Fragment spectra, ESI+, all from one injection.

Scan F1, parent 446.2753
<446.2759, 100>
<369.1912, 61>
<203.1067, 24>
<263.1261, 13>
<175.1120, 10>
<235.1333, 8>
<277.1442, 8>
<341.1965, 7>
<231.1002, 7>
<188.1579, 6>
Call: No confident match or formula. It comes off at 4.2 min.

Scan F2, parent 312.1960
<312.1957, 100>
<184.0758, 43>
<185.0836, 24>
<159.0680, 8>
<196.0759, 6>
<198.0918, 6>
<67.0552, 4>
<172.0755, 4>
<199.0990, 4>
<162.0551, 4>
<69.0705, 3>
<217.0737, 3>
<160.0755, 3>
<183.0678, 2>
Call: Best formula C20H25NO2 as [M+H]+; not identified further. It comes off at 4.2 min.
Peak formulas, by exact mass: 312.1957 C20H26NO2+ (precursor) | 199.0990 C13H13NO+• | 198.0918 C13H12NO+ | 196.0759 C13H10NO+ | 185.0836 C12H11NO+• | 184.0758 C12H10NO+ | 172.0755 C11H10NO+ | 162.0551 C9H8NO2+ | 160.0755 C10H10NO+ | 159.0680 C10H9NO+• | 69.0705 C5H9+ | 67.0552 C5H7+

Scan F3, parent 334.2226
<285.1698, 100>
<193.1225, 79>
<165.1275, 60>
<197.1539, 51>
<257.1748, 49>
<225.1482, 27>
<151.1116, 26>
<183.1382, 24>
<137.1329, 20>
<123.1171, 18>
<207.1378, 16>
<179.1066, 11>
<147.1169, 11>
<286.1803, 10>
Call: Ion C16H32NO6+, likely [M+NH4]+ of C16H28O6; structure open. Likely class: Fatty Acyls. (p = 0.99). It comes off at 4.0 min.
Peak formulas, by exact mass: 285.1698 C15H25O5+ loss of CH7NO | 257.1748 C14H25O4+ loss of C2H7NO2 | 225.1482 C13H21O3+ | 207.1378 C13H19O2+ | 197.1539 C12H21O2+ | 183.1382 C11H19O2+ | 179.1066 C11H15O2+ | 165.1275 C11H17O+ | 151.1116 C10H15O+ | 147.1169 C11H15+ | 137.1329 C10H17+ | 123.1171 C9H15+
Structure candidates for C16H28O6 [M+NH4]+, most likely first: trimethyl 1,3,5-trimethylheptane-1,3,5-tricarboxylate, CCC(C)(CC(C)(CC(C)C(=O)OC)C(=O)OC)C(=O)OC (0.18) | trimethyl decane-1,2,3-tricarboxylate, CCCCCCCC(C(=O)OC)C(CC(=O)OC)C(=O)OC (0.04) | something else (0.78)

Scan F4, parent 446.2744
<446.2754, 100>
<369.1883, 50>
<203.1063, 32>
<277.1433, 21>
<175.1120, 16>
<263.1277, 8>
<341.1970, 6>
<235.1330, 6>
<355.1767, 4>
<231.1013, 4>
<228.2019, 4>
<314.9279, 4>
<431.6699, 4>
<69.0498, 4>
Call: Unassigned. It comes off at 4.1 min.

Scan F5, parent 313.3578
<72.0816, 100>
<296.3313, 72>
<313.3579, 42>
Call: Ion C20H45N2+, likely [M+H]+ of C20H44N2; structure open. Likely class: Organonitrogen compounds. (p = 0.99). It comes off at 4.1 min.
Peak formulas, by exact mass: 313.3579 C20H45N2+ (precursor) | 296.3313 C20H42N+ loss of NH3 | 72.0816 C4H10N+

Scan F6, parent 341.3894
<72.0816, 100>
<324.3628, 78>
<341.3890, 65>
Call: Ion C22H49N2+, likely [M+H]+ of C22H48N2; structure open. Likely class: Organonitrogen compounds. (p = 0.99). It comes off at 4.2 min.
Peak formulas, by exact mass: 341.3890 C22H49N2+ (precursor) | 324.3628 C22H46N+ loss of NH3 | 72.0816 C4H10N+

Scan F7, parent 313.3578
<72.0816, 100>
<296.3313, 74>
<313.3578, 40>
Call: Ion C20H45N2+, likely [M+H]+ of C20H44N2; structure open. (p = 0.99). It comes off at 4.1 min.
Peak formulas, by exact mass: 313.3578 C20H45N2+ (precursor) | 296.3313 C20H42N+ loss of NH3 | 72.0816 C4H10N+

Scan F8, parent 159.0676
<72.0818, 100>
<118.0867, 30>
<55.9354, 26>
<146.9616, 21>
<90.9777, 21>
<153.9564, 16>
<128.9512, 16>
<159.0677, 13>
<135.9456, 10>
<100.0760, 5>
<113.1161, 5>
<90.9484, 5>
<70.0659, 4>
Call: Unassigned. It comes off at 4.0 min.

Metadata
Species: Pseudomonas aeruginosa
Mass spectrometer: Q Exactive Focus
Preparation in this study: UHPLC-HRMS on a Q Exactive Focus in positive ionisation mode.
This injection: strain: PA14; genotype: M1 mutant; method: UHPLC-HRMS Q Exactive Focus positive mode
Dataset: PA M1 PA14 dataset workshop material
